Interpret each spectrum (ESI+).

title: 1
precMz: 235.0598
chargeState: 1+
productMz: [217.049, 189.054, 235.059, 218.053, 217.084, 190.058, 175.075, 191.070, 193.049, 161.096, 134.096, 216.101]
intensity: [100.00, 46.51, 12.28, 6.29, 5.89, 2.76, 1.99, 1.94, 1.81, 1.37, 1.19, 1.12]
assignment: ["C12H9O4+ (H2O lost)", "C11H9O3+ (CH2O2 lost)", "precursor", null, null, null, null, null, null, null, null, null]
-> Ion C12H11O5+, likely [M+H]+ of C12H10O5; structure open. (p = 0.94). It comes off at 3.0 min.
Structure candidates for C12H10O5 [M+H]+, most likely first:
12% Cc1cc(=O)c2c(CC(=O)O)cc(O)cc2o1
8% Anhydrobrazilic Acid, COc1ccc2c(=O)c(CC(=O)O)coc2c1
4% 6-acetyl-5,7-dihydroxy-2-methylchromen-4-one, CC(=O)c1c(O)cc2oc(C)cc(=O)c2c1O
76% other

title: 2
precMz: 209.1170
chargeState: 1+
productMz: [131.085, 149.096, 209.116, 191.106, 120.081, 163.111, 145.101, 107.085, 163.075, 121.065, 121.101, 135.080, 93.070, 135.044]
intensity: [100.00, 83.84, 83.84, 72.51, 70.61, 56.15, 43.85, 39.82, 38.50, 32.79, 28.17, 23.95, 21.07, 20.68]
assignment: ["C10H11+ (C2H6O3 lost)", "C10H13O+ (C2H4O2 lost)", "precursor", "C12H15O2+ (H2O lost)", null, "C11H15O+ (CH2O2 lost)", "C11H13+ (CH2O2 + H2O lost)", "C8H11+", "C10H11O2+ (C2H6O lost)", "C8H9O+ (C4H8O2 lost)", null, "C9H11O+ (C3H6O2 lost)", "C7H9+", "C8H7O2+ (C4H10O lost)"]
-> The ion is best explained as C12H17O3+. It comes off at 3.0 min.

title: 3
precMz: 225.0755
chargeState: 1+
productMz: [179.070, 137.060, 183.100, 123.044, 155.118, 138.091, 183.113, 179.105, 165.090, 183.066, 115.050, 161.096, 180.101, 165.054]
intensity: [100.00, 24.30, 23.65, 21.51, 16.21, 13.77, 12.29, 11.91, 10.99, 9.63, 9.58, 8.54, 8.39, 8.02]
assignment: ["C10H11O3+ (CH2O2 lost)", "C8H9O2+ (C3H4O3 lost)", null, "C7H7O2+", null, null, null, null, null, "C9H11O4+ (C2H2O lost)", null, null, null, "C9H9O3+ (C2H4O2 lost)"]
-> Ion C11H13O5+, likely [M+H]+ of C11H12O5; structure open. (p = 0.93). It comes off at 3.0 min.

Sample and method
Organism: Alternaria
Acquired on: Q Exactive
This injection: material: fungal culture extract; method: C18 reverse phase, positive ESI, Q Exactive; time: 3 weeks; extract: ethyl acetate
Dataset: Chemical and Genetic Fungal Diversity
MassIVE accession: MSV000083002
